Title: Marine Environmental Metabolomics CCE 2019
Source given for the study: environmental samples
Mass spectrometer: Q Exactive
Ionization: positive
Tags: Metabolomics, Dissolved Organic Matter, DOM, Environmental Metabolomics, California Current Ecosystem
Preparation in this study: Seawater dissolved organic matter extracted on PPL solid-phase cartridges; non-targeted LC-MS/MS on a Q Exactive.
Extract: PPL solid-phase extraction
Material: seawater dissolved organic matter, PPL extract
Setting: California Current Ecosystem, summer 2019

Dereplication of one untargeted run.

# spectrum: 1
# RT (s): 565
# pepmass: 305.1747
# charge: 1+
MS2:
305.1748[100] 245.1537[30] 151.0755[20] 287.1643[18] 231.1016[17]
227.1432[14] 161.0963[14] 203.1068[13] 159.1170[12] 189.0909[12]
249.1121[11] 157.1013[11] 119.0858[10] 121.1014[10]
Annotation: Composition C18H25O4+; not identified further.
Peak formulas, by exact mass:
  305.1748 C18H25O4+ precursor
  287.1643 C18H23O3+ (loss of H2O)
  249.1121 C14H17O4+ (loss of C4H8)
  245.1537 C16H21O2+ (loss of C2H4O2)
  231.1016 C14H15O3+ (loss of C4H10O)
  227.1432 C16H19O+ (loss of C2H6O3)
  203.1068 C13H15O2+
  189.0909 C12H13O2+
  161.0963 C11H13O+
  159.1170 C12H15+
  157.1013 C12H13+
  151.0755 C9H11O2+
  119.0858 C9H11+

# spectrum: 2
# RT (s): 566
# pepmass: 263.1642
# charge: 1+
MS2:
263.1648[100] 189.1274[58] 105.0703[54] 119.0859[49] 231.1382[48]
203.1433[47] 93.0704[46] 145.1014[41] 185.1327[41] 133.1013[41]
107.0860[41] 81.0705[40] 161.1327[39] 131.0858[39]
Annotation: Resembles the [M+H]+ spectrum of Damsin (C=C1C(=O)OC2C1CCC(C)C1CCC(=O)C12C, m/z 249.1485); the precursor differs by +CH2. Formula C16H22O3, [M+H]+. Reads as one more CH2 (methylated form or homolog). The scaffold is a hypothesis.
Peak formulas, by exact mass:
  263.1648 C16H23O3+ precursor
  231.1382 C15H19O2+ (loss of CH4O)
  203.1433 C14H19O+ (loss of C2H4O2)
  189.1274 C13H17O+ (loss of C3H6O2)
  185.1327 C14H17+ (loss of C2H6O3)
  161.1327 C12H17+
  131.0858 C10H11+
  119.0859 C9H11+
  107.0860 C8H11+
  105.0703 C8H9+
  93.0704 C7H9+
  81.0705 C6H9+

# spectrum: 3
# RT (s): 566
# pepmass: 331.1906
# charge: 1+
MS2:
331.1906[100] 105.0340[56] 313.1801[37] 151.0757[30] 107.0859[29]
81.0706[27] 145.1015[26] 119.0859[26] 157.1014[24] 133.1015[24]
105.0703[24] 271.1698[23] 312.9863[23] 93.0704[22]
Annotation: Composition C20H27O4+; not identified further.
Peak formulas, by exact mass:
  331.1906 C20H27O4+ precursor
  313.1801 C20H25O3+ (loss of H2O)
  271.1698 C18H23O2+ (loss of C2H4O2)
  157.1014 C12H13+
  151.0757 C9H11O2+
  119.0859 C9H11+
  107.0859 C8H11+
  105.0703 C8H9+
  105.0340 C7H5O+
  93.0704 C7H9+
  81.0706 C6H9+

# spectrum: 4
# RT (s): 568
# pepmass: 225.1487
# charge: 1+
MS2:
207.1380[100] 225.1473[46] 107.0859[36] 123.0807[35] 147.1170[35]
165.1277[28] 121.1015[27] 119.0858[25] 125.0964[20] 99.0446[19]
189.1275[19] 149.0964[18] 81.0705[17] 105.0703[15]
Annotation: Ion C13H21O3+, likely [M+H]+ of C13H20O3; structure open.
Peak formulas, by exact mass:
  225.1473 C13H21O3+ precursor
  207.1380 C13H19O2+ (loss of H2O)
  189.1275 C13H17O+ (loss of 2 H2O)
  165.1277 C11H17O+ (loss of C2H4O2)
  149.0964 C10H13O+ (loss of C3H8O2)
  147.1170 C11H15+ (loss of C2H6O3)
  125.0964 C8H13O+
  123.0807 C8H11O+
  119.0858 C9H11+
  107.0859 C8H11+
  105.0703 C8H9+
  99.0446 C5H7O2+
  81.0705 C6H9+

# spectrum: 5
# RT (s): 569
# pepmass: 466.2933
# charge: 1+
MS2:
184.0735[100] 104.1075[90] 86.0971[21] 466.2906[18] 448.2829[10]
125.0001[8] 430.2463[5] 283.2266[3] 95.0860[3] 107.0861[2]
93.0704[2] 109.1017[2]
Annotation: Level 3: LPC 14:1 | C22H44NO7P | [M+H]+. The chain is known only by its carbons and double bonds.
Peak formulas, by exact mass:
  466.2906 C22H45NO7P+ precursor
  448.2829 C22H43NO6P+ (loss of H2O)
  184.0735 C5H15NO4P+
  125.0001 C2H6O4P+
  104.1075 C5H14NO+
  86.0971 C5H12N+

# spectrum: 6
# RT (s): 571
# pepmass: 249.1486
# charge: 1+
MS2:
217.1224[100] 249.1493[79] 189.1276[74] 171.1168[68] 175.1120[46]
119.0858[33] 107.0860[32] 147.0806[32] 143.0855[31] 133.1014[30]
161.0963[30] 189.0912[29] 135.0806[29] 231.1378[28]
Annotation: Composition C15H21O3+; not identified further.
Peak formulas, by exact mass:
  249.1493 C15H21O3+ precursor
  231.1378 C15H19O2+ (loss of H2O)
  217.1224 C14H17O2+ (loss of CH4O)
  189.1276 C13H17O+ (loss of C2H4O2)
  189.0912 C12H13O2+ (loss of C3H8O)
  175.1120 C12H15O+ (loss of C3H6O2)
  171.1168 C13H15+ (loss of C2H6O3)
  161.0963 C11H13O+ (loss of C4H8O2)
  147.0806 C10H11O+
  143.0855 C11H11+
  135.0806 C9H11O+
  119.0858 C9H11+
  107.0860 C8H11+

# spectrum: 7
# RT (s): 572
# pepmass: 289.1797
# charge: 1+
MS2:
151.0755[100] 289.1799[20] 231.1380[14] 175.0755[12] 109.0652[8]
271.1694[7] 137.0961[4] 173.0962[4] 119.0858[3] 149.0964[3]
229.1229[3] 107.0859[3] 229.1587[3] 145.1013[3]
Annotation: Composition C18H25O3+; not identified further.
Peak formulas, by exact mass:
  289.1799 C18H25O3+ precursor
  271.1694 C18H23O2+ (loss of H2O)
  231.1380 C15H19O2+ (loss of C3H6O)
  175.0755 C11H11O2+
  173.0962 C12H13O+
  151.0755 C9H11O2+
  137.0961 C9H13O+
  109.0652 C7H9O+

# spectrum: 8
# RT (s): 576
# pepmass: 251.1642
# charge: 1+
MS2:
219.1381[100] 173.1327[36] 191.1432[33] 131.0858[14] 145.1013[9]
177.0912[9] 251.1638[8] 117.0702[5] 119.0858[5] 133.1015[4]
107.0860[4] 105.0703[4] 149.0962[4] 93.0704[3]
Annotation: Composition C15H23O3+; not identified further.
Peak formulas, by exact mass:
  251.1638 C15H23O3+ precursor
  219.1381 C14H19O2+ (loss of CH4O)
  191.1432 C13H19O+ (loss of C2H4O2)
  177.0912 C11H13O2+ (loss of C4H10O)
  173.1327 C13H17+ (loss of C2H6O3)
  131.0858 C10H11+
  119.0858 C9H11+
  117.0702 C9H9+
  107.0860 C8H11+
  105.0703 C8H9+

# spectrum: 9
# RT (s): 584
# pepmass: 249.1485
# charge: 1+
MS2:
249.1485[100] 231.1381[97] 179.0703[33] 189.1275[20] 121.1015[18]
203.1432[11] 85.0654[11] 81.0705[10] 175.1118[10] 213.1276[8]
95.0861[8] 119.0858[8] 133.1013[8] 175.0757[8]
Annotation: Ion C15H21O3+, likely [M+H]+ of C15H20O3; structure open.
Peak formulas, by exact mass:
  249.1485 C15H21O3+ precursor
  231.1381 C15H19O2+ (loss of H2O)
  213.1276 C15H17O+ (loss of 2 H2O)
  203.1432 C14H19O+ (loss of CH2O2)
  189.1275 C13H17O+ (loss of C2H4O2)
  179.0703 C10H11O3+ (loss of C5H10)
  175.1118 C12H15O+ (loss of C3H6O2)
  175.0757 C11H11O2+ (loss of C4H10O)
  119.0858 C9H11+
  95.0861 C7H11+
  85.0654 C5H9O+
  81.0705 C6H9+

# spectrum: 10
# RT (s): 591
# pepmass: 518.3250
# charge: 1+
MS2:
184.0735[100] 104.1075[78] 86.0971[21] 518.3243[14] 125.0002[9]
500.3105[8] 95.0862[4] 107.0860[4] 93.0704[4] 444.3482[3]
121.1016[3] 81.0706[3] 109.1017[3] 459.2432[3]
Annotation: lysophosphatidylcholine; LPC 18:3; C26H48NO7P; [M+H]+.
Peak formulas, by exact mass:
  518.3243 C26H49NO7P+ precursor
  184.0735 C5H15NO4P+
  125.0002 C2H6O4P+
  104.1075 C5H14NO+
  95.0862 C7H11+
  86.0971 C5H12N+

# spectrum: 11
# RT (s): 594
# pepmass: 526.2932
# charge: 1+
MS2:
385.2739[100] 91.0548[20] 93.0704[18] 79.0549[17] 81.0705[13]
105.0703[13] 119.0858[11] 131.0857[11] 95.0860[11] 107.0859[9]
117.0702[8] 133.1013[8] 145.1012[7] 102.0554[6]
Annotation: Lipid: LPE 22:6 (C27H44NO7P, [M+H]+). Double-bond position and branching are not determined.
Peak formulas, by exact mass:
  385.2739 C25H37O3+
  131.0857 C10H11+
  119.0858 C9H11+
  117.0702 C9H9+
  107.0859 C8H11+
  105.0703 C8H9+
  102.0554 C4H8NO2+
  95.0860 C7H11+
  93.0704 C7H9+
  91.0548 C7H7+
  81.0705 C6H9+
  79.0549 C6H7+

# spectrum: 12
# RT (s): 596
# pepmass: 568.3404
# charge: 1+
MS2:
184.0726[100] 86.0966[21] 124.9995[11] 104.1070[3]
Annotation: Composition C30H51NO7P+; not identified further. Likely class: Glycerophospholipids.
Peak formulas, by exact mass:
  184.0726 C9H12O4+•
  124.9995 C2H6O4P+
  86.0966 C5H12N+

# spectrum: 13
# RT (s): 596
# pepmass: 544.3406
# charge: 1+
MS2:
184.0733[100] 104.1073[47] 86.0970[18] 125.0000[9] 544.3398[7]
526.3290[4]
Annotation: Lipid: LPC 20:4 (C28H50NO7P, [M+H]+). The chain is known only by its carbons and double bonds.
Peak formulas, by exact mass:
  544.3398 C28H51NO7P+ precursor
  184.0733 C5H15NO4P+
  125.0000 C2H6O4P+
  104.1073 C5H14NO+
  86.0970 C5H12N+

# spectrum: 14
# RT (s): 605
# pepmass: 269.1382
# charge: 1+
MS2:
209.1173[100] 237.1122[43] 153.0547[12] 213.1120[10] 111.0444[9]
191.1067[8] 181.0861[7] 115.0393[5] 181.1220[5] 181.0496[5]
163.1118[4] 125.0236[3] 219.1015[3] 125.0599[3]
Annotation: Composition C14H21O5+; not identified further.
Peak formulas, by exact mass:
  237.1122 C13H17O4+ (loss of CH4O)
  213.1120 C11H17O4+ (loss of C3H4O)
  209.1173 C12H17O3+ (loss of C2H4O2)
  191.1067 C12H15O2+ (loss of C2H6O3)
  181.1220 C11H17O2+ (loss of C3H4O3)
  181.0861 C10H13O3+ (loss of C4H8O2)
  181.0496 C9H9O4+ (loss of C5H12O)
  153.0547 C8H9O3+
  115.0393 C5H7O3+
  111.0444 C6H7O2+

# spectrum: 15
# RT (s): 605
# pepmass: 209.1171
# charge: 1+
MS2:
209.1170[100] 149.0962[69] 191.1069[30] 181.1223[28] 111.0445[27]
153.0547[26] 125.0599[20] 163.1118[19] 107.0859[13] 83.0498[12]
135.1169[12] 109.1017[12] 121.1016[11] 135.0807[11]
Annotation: Composition C12H17O3+; not identified further.
Peak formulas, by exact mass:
  209.1170 C12H17O3+ precursor
  191.1069 C12H15O2+ (loss of H2O)
  181.1223 C11H17O2+ (loss of CO)
  163.1118 C11H15O+ (loss of CH2O2)
  153.0547 C8H9O3+ (loss of C4H8)
  149.0962 C10H13O+ (loss of C2H4O2)
  135.1169 C10H15+ (loss of C2H2O3)
  135.0807 C9H11O+ (loss of C3H6O2)
  125.0599 C7H9O2+ (loss of C5H8O)
  111.0445 C6H7O2+ (loss of C6H10O)
  109.1017 C8H13+
  107.0859 C8H11+
  83.0498 C5H7O+

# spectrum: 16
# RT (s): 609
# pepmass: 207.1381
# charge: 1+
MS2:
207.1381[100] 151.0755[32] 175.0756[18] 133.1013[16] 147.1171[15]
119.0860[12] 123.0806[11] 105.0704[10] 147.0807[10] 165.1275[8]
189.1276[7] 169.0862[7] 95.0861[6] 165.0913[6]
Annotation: Composition C13H19O2+; not identified further.
Peak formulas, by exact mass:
  207.1381 C13H19O2+ precursor
  189.1276 C13H17O+ (loss of H2O)
  165.1275 C11H17O+ (loss of C2H2O)
  165.0913 C10H13O2+ (loss of C3H6)
  151.0755 C9H11O2+ (loss of C4H8)
  147.1171 C11H15+ (loss of C2H4O2)
  147.0807 C10H11O+ (loss of C3H8O)
  123.0806 C8H11O+ (loss of C5H8O)
  119.0860 C9H11+ (loss of C4H8O2)
  105.0704 C8H9+
  95.0861 C7H11+
Chance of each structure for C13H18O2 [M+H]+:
  4-oxo-4-(2,6,6-trimethylcyclohexen-1-yl)but-2-enal, CC1=C(C(=O)C=CC=O)C(C)(C)CCC1 (4%)
  3,5,5-trimethyl-4-[(E)-3-oxobut-1-enyl]cyclohex-3-en-1-one, CC(=O)C=CC1=C(C)CC(=O)CC1(C)C (4%)
  4-Oxo-b-ionone, CC(=O)C=CC1=C(C)C(=O)CCC1(C)C (3%)
  something else (89%)

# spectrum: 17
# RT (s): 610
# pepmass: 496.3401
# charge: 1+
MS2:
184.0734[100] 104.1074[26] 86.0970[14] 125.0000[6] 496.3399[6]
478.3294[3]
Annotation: [M+H]+ of LPC 16:0, C24H50NO7P (rule-based lipid annotation).
Peak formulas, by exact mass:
  496.3399 C24H51NO7P+ precursor
  184.0734 C5H15NO4P+
  125.0000 C2H6O4P+
  104.1074 C5H14NO+
  86.0970 C5H12N+

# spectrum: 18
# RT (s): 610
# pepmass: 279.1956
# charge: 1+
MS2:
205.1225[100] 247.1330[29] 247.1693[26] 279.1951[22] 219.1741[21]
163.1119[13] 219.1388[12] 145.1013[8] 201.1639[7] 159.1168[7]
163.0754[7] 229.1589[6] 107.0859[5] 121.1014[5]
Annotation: Composition C17H27O3+; not identified further.
Peak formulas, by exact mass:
  279.1951 C17H27O3+ precursor
  247.1693 C16H23O2+ (loss of CH4O)
  229.1589 C16H21O+ (loss of CH6O2)
  219.1741 C15H23O+ (loss of C2H4O2)
  219.1388 C14H19O2+ (loss of C3H8O)
  205.1225 C13H17O2+ (loss of C4H10O)
  201.1639 C15H21+ (loss of C2H6O3)
  163.1119 C11H15O+
  163.0754 C10H11O2+
  159.1168 C12H15+
  107.0859 C8H11+

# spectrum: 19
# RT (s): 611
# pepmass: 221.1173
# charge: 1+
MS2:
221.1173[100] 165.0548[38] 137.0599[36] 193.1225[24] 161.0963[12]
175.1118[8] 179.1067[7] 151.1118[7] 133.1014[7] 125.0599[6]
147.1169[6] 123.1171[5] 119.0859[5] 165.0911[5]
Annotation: Composition C13H17O3+; not identified further.
Peak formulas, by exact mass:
  221.1173 C13H17O3+ precursor
  193.1225 C12H17O2+ (loss of CO)
  179.1067 C11H15O2+ (loss of C2H2O)
  175.1118 C12H15O+ (loss of CH2O2)
  165.0911 C10H13O2+ (loss of C3H4O)
  165.0548 C9H9O3+ (loss of C4H8)
  161.0963 C11H13O+ (loss of C2H4O2)
  151.1118 C10H15O+ (loss of C3H2O2)
  147.1169 C11H15+ (loss of C2H2O3)
  137.0599 C8H9O2+ (loss of C5H8O)
  125.0599 C7H9O2+ (loss of C6H8O)
  123.1171 C9H15+ (loss of C4H2O3)
  119.0859 C9H11+

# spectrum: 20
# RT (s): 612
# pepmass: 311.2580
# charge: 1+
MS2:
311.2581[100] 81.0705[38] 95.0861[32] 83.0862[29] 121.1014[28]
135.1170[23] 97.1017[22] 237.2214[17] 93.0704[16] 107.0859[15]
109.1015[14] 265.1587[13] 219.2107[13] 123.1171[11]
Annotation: Composition C19H35O3+; not identified further. Likely class: Glycerolipids.
Peak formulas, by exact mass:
  311.2581 C19H35O3+ precursor
  237.2214 C16H29O+ (loss of C3H6O2)
  219.2107 C16H27+ (loss of C3H8O3)
  135.1170 C10H15+
  123.1171 C9H15+
  109.1015 C8H13+
  107.0859 C8H11+
  97.1017 C7H13+
  95.0861 C7H11+
  93.0704 C7H9+
  83.0862 C6H11+
  81.0705 C6H9+

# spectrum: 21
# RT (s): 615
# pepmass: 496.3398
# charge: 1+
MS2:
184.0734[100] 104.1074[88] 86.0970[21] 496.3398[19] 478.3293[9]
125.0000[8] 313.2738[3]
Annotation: LPC 16:0, C24H50NO7P, [M+H]+; lysophosphatidylcholine by its class-specific fragments.
Peak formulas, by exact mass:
  496.3398 C24H51NO7P+ precursor
  478.3293 C24H49NO6P+ (loss of H2O)
  184.0734 C5H15NO4P+
  125.0000 C2H6O4P+
  104.1074 C5H14NO+
  86.0970 C5H12N+

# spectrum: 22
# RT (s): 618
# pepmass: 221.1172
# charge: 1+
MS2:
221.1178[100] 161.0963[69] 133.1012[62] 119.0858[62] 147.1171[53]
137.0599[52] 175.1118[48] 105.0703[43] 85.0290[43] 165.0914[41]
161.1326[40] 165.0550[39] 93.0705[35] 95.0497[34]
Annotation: Composition C13H17O3+; not identified further.
Peak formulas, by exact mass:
  221.1178 C13H17O3+ precursor
  175.1118 C12H15O+ (loss of CH2O2)
  165.0914 C10H13O2+ (loss of C3H4O)
  165.0550 C9H9O3+ (loss of C4H8)
  161.0963 C11H13O+ (loss of C2H4O2)
  147.1171 C11H15+ (loss of C2H2O3)
  137.0599 C8H9O2+ (loss of C5H8O)
  119.0858 C9H11+
  105.0703 C8H9+
  95.0497 C6H7O+
  93.0705 C7H9+
  85.0290 C4H5O2+

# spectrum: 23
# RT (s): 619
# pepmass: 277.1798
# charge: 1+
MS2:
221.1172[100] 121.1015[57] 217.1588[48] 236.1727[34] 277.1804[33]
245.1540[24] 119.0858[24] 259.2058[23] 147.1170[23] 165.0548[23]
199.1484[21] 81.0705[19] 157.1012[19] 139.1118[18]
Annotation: Composition C17H25O3+; not identified further.
Peak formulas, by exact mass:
  277.1804 C17H25O3+ precursor
  245.1540 C16H21O2+ (loss of CH4O)
  221.1172 C13H17O3+ (loss of C4H8)
  217.1588 C15H21O+ (loss of C2H4O2)
  199.1484 C15H19+ (loss of C2H6O3)
  165.0548 C9H9O3+
  157.1012 C12H13+
  147.1170 C11H15+
  139.1118 C9H15O+
  119.0858 C9H11+
  81.0705 C6H9+

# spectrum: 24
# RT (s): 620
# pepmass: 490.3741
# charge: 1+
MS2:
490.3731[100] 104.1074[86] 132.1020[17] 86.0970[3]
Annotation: Composition C26H52NO7+; not identified further.
Peak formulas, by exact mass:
  490.3731 C26H52NO7+ precursor
  132.1020 C6H14NO2+
  104.1074 C5H14NO+

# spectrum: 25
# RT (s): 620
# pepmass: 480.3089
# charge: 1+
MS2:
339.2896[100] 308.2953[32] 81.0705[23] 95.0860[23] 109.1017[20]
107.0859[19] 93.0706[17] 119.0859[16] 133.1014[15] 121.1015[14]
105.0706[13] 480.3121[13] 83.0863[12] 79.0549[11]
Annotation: lysophosphatidylethanolamine; LPE 18:1; C23H46NO7P; [M+H]+.
Peak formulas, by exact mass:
  480.3121 C23H47NO7P+ precursor
  339.2896 C21H39O3+
  308.2953 C20H38NO+
  119.0859 C9H11+
  109.1017 C8H13+
  107.0859 C8H11+
  105.0706 C8H9+
  95.0860 C7H11+
  93.0706 C7H9+
  83.0863 C6H11+
  81.0705 C6H9+
  79.0549 C6H7+

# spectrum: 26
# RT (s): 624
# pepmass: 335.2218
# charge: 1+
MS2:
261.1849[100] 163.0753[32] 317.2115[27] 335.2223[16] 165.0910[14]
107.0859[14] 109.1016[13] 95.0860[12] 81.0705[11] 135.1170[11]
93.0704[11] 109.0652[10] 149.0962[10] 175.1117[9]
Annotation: Ion C20H31O4+, likely [M+H]+ of C20H30O4; structure open.
Peak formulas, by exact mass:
  335.2223 C20H31O4+ precursor
  317.2115 C20H29O3+ (loss of H2O)
  261.1849 C17H25O2+ (loss of C3H6O2)
  175.1117 C12H15O+
  165.0910 C10H13O2+
  163.0753 C10H11O2+
  149.0962 C10H13O+
  135.1170 C10H15+
  109.1016 C8H13+
  109.0652 C7H9O+
  107.0859 C8H11+
  95.0860 C7H11+
  93.0704 C7H9+
  81.0705 C6H9+

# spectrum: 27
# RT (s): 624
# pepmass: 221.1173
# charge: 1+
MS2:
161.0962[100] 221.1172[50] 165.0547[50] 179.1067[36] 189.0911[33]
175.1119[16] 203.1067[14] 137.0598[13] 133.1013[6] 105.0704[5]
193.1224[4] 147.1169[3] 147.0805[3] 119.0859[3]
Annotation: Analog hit: Vanylglycol | COc1cc(C(O)CO)ccc1O | [M+H-H2O]+ | delta +54.0470 | +C4H6. Ion formula C13H17O3+. The scaffold is a hypothesis.
Peak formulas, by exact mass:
  221.1172 C13H17O3+ precursor
  203.1067 C13H15O2+ (loss of H2O)
  189.0911 C12H13O2+ (loss of CH4O)
  179.1067 C11H15O2+ (loss of C2H2O)
  175.1119 C12H15O+ (loss of CH2O2)
  161.0962 C11H13O+ (loss of C2H4O2)
  147.0805 C10H11O+ (loss of C3H6O2)
  137.0598 C8H9O2+ (loss of C5H8O)

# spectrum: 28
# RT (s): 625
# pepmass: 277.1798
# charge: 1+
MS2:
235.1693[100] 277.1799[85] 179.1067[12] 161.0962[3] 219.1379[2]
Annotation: Composition C17H25O3+; not identified further.
Peak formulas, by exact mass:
  277.1799 C17H25O3+ precursor
  235.1693 C15H23O2+ (loss of C2H2O)
  179.1067 C11H15O2+ (loss of C6H10O)

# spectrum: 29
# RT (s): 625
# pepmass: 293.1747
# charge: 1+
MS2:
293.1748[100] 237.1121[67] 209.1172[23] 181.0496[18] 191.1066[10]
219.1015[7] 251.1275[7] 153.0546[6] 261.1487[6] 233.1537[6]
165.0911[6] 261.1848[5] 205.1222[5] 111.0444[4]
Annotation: Ion C17H25O4+, likely [M+H]+ of C17H24O4; structure open.
Peak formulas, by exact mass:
  293.1748 C17H25O4+ precursor
  261.1487 C16H21O3+ (loss of CH4O)
  251.1275 C14H19O4+ (loss of C3H6)
  237.1121 C13H17O4+ (loss of C4H8)
  233.1537 C15H21O2+ (loss of C2H4O2)
  219.1015 C13H15O3+ (loss of C4H10O)
  209.1172 C12H17O3+ (loss of C5H8O)
  205.1222 C13H17O2+ (loss of C4H8O2)
  191.1066 C12H15O2+
  181.0496 C9H9O4+
  165.0911 C10H13O2+
  153.0546 C8H9O3+
  111.0444 C6H7O2+

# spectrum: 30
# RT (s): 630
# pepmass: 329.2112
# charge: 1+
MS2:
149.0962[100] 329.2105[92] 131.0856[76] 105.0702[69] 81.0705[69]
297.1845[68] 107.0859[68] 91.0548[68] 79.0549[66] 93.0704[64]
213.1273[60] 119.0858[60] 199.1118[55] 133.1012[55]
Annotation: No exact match. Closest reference: 9-hydroxy-1,4a-dimethyl-7-propan-2-yl-2,3,4,9,10,10a-hexahydrophenanthrene-1-carboxylic acid, CC(C)c1ccc2c(c1)C(O)CC1C(C)(C(=O)O)CCCC21C ([M+H]+ 317.2111), shifted by +12.0000 (+C). Likely C21H28O3, observed as [M+H]+. The link is tentative.
Peak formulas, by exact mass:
  329.2105 C21H29O3+ precursor
  213.1273 C15H17O+
  199.1118 C14H15O+
  149.0962 C10H13O+
  131.0856 C10H11+
  119.0858 C9H11+
  107.0859 C8H11+
  105.0702 C8H9+
  93.0704 C7H9+
  91.0548 C7H7+
  81.0705 C6H9+
  79.0549 C6H7+

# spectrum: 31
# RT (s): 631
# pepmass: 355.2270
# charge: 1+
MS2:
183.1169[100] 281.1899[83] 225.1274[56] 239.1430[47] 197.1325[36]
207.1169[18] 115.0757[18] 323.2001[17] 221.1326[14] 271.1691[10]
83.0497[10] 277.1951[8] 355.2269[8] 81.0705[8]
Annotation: Composition C23H31O3+; not identified further.
Peak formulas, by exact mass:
  355.2269 C23H31O3+ precursor
  281.1899 C20H25O+ (loss of C3H6O2)
  277.1951 C21H25+ (loss of C2H6O3)
  271.1691 C18H23O2+ (loss of C5H8O)
  239.1430 C17H19O+
  225.1274 C16H17O+
  221.1326 C17H17+
  207.1169 C16H15+
  197.1325 C15H17+
  183.1169 C14H15+
  115.0757 C6H11O2+
  83.0497 C5H7O+
  81.0705 C6H9+

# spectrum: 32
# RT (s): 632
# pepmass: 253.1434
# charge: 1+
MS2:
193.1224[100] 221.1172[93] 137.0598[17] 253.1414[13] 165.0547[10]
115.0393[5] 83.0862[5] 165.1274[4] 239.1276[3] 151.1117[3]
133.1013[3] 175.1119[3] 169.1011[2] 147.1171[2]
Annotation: Ion C14H21O4+, likely [M+H]+ of C14H20O4; structure open.
Peak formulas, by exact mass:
  253.1414 C14H21O4+ precursor
  221.1172 C13H17O3+ (loss of CH4O)
  193.1224 C12H17O2+ (loss of C2H4O2)
  165.0547 C9H9O3+ (loss of C5H12O)
  137.0598 C8H9O2+
  115.0393 C5H7O3+
  83.0862 C6H11+
Chance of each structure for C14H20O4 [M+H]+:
  COC(=O)CCC(=O)C1=C(C)C(=O)CCC1(C)C (in silico) (9%)
  COC(=O)C1(C)CC2C(=O)CC1(C)C(=O)C2(C)C (7%)
  something else (84%)

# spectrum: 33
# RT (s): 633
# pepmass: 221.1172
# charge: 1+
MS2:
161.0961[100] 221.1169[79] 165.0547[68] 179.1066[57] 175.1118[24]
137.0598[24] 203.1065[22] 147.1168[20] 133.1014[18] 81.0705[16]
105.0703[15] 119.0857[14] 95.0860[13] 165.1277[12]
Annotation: Composition C13H17O3+; not identified further.
Peak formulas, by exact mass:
  221.1169 C13H17O3+ precursor
  203.1065 C13H15O2+ (loss of H2O)
  179.1066 C11H15O2+ (loss of C2H2O)
  175.1118 C12H15O+ (loss of CH2O2)
  165.1277 C11H17O+ (loss of C2O2)
  165.0547 C9H9O3+ (loss of C4H8)
  161.0961 C11H13O+ (loss of C2H4O2)
  147.1168 C11H15+ (loss of C2H2O3)
  137.0598 C8H9O2+ (loss of C5H8O)
  119.0857 C9H11+
  105.0703 C8H9+
  95.0860 C7H11+
  81.0705 C6H9+
